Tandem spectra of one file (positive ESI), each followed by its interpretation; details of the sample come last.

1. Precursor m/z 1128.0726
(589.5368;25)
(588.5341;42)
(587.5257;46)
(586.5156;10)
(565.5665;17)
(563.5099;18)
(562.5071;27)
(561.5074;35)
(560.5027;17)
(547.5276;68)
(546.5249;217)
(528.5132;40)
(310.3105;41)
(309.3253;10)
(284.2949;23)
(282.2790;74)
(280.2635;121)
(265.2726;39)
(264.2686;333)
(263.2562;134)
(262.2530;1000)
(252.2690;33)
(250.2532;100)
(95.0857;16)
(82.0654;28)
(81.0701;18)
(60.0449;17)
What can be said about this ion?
No annotation. Eluted at 426 s.

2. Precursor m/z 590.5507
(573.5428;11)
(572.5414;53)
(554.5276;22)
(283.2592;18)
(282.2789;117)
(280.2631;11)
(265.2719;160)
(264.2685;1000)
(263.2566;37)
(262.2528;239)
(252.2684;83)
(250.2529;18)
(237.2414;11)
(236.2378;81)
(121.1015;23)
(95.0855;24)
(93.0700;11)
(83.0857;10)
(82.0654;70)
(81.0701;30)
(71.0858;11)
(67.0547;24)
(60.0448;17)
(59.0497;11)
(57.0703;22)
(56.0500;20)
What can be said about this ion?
Level 3: Cer 18:1;O2/20:2 | C38H71NO3 | [M+H]+. Eluted at 426 s.
Annotated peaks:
- 82.0654 C5H8N+
- 236.2378 C16H30N+
- 252.2684 C17H34N+
- 262.2528 C18H32N+
- 264.2685 C18H34N+
- 282.2789 C18H36NO+
- 572.5414 C38H70NO2+ (H2O lost)

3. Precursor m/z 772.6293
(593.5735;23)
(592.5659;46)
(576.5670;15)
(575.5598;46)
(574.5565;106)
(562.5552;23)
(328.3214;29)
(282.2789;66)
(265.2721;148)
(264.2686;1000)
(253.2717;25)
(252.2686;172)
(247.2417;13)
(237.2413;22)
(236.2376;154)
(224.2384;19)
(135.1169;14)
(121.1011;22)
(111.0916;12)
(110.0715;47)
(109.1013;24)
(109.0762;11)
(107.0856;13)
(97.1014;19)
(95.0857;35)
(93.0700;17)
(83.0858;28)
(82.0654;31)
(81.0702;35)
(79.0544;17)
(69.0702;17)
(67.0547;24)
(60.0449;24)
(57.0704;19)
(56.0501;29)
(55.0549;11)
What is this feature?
Likely formula C44H85NO9 ([M+H]+, ion C44H86NO9+). Eluted at 435 s.
Annotated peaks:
- 236.2376 C16H30N+
- 252.2686 C17H34N+
- 264.2686 C18H34N+
- 282.2789 C18H36NO+
- 574.5565 C38H72NO2+
- 592.5659 C38H74NO3+

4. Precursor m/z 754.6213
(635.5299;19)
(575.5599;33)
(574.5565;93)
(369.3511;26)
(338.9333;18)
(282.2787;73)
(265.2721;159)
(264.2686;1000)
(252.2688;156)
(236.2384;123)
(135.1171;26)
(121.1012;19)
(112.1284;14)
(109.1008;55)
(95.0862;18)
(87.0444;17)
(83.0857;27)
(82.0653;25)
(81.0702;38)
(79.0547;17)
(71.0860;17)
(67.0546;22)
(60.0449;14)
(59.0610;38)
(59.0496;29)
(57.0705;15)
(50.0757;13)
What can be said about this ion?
Lipid: HexCer 18:1;O2/20:1 (C44H83NO8, [M+H]+). Double-bond positions are not determined. Eluted at 436 s.
Annotated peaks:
- 109.1008 C8H13+
- 236.2384 C16H30N+
- 252.2688 C17H34N+
- 264.2686 C18H34N+
- 282.2787 C18H36NO+
- 574.5565 C38H72NO2+

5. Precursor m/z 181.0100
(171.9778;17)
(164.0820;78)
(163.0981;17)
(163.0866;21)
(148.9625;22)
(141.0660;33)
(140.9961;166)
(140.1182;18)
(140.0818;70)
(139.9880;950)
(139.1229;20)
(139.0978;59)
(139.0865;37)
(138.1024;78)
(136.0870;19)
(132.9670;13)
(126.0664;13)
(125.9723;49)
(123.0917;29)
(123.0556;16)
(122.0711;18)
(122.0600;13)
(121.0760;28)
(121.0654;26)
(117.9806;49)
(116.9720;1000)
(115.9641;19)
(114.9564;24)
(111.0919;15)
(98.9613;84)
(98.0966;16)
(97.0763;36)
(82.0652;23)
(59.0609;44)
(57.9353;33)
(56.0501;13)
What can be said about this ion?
Unassigned. Eluted at 439 s.

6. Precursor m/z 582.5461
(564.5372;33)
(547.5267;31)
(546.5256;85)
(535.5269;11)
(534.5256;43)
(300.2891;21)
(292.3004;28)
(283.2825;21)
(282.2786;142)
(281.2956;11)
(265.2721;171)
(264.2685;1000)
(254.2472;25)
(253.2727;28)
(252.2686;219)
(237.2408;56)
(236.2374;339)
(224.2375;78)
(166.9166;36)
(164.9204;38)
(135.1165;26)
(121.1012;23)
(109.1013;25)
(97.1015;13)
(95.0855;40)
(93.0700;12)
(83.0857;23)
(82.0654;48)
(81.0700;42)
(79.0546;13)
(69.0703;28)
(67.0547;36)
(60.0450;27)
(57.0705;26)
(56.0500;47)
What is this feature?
Lipid Cer 36:1;O3 (C36H71NO4, [M+H]+); chains and positions are not fixed. Eluted at 443 s.
Annotated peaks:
- 56.0500 C3H6N+
- 81.0700 C6H9+
- 82.0654 C5H8N+
- 224.2375 C15H30N+
- 236.2374 C16H30N+
- 252.2686 C17H34N+
- 264.2685 C18H34N+
- 282.2786 C18H36NO+
- 534.5256 C35H68NO2+ (CH4O2 lost)
- 546.5256 C36H68NO2+ (2 H2O lost)

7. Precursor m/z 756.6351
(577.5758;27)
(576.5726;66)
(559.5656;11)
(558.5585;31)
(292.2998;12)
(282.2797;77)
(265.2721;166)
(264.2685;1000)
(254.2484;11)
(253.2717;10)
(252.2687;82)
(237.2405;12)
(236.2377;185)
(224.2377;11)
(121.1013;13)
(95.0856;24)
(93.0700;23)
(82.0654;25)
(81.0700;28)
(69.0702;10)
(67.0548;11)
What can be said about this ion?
Level 3: HexCer 18:1;O2/20:0 | C44H85NO8 | [M+H]+. Double-bond positions are not determined. Eluted at 447 s.
Annotated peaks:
- 236.2377 C16H30N+
- 252.2687 C17H34N+
- 264.2685 C18H34N+
- 282.2797 C18H36NO+
- 576.5726 C38H74NO2+

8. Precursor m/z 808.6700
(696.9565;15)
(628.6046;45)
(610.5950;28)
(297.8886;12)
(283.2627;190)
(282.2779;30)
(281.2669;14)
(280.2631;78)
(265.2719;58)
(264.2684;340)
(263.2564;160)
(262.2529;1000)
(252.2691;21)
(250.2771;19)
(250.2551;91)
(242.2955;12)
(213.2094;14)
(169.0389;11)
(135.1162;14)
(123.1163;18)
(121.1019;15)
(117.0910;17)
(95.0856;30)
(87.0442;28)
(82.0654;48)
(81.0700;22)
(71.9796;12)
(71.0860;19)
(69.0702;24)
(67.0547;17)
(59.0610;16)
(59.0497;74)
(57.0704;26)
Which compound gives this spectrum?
hexosylceramide; HexCer 42:3;O2; C48H89NO8; [M+H]+. Eluted at 448 s.
Annotated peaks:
- 59.0497 C3H7O+
- 82.0654 C5H8N+
- 262.2529 C18H32N+
- 264.2684 C18H34N+
- 280.2631 C18H34NO+
- 283.2627 C18H35O2+
- 628.6046 C42H78NO2+

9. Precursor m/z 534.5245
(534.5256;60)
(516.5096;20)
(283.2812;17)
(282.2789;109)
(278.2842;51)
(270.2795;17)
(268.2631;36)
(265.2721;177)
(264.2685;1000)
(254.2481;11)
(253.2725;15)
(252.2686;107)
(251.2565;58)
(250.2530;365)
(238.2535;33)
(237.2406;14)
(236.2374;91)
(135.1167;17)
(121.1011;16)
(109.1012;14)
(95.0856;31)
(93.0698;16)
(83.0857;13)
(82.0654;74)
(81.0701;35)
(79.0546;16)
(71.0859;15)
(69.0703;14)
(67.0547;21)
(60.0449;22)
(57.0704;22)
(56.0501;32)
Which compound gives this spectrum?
Composition C35H68NO2+; not identified further. Class: Sphingolipids. Eluted at 449 s.
Annotated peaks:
- 82.0654 C5H8N+
- 236.2374 C16H30N+
- 250.2530 C17H32N+
- 252.2686 C17H34N+
- 264.2685 C18H34N+
- 278.2842 C19H36N+
- 282.2789 C18H36NO+
- 534.5256 C35H68NO2+ precursor

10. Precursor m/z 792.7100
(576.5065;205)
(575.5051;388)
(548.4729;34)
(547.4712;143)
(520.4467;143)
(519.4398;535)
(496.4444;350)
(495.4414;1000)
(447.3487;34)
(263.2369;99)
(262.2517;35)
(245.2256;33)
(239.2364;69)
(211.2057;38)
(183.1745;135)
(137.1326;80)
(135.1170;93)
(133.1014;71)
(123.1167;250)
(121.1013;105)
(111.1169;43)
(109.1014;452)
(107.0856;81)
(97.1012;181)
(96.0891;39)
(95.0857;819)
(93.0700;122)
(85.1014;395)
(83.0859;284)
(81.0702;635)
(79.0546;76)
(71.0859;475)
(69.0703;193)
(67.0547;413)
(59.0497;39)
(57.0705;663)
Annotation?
triacylglycerol; TG 46:2; C49H90O6; [M+NH4]+. Only the total of carbons and double bonds is known. Eluted at 452 s.
Annotated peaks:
- 57.0705 C4H9+
- 67.0547 C5H7+
- 69.0703 C5H9+
- 71.0859 C5H11+
- 79.0546 C6H7+
- 81.0702 C6H9+
- 83.0859 C6H11+
- 85.1014 C6H13+
- 93.0700 C7H9+
- 95.0857 C7H11+
- 97.1012 C7H13+
- 107.0856 C8H11+
- 109.1014 C8H13+
- 111.1169 C8H15+
- 121.1013 C9H13+
- 123.1167 C9H15+
- 133.1014 C10H13+
- 135.1170 C10H15+
- 137.1326 C10H17+
- 183.1745 C12H23O+
- 239.2364 C16H31O+
- 263.2369 C18H31O+
- 495.4414 C31H59O4+
- 519.4398 C33H59O4+
- 520.4467 C33H60O4+•
- 547.4712 C35H63O4+
- 575.5051 C37H67O4+

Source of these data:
Sample origin: Homo sapiens
Mass spectrometer: Q Exactive
Sample: material: feces; time: day 1; extract: ethanol-water (9:1); method: C18 reverse phase, positive ESI, Q Exactive
MassIVE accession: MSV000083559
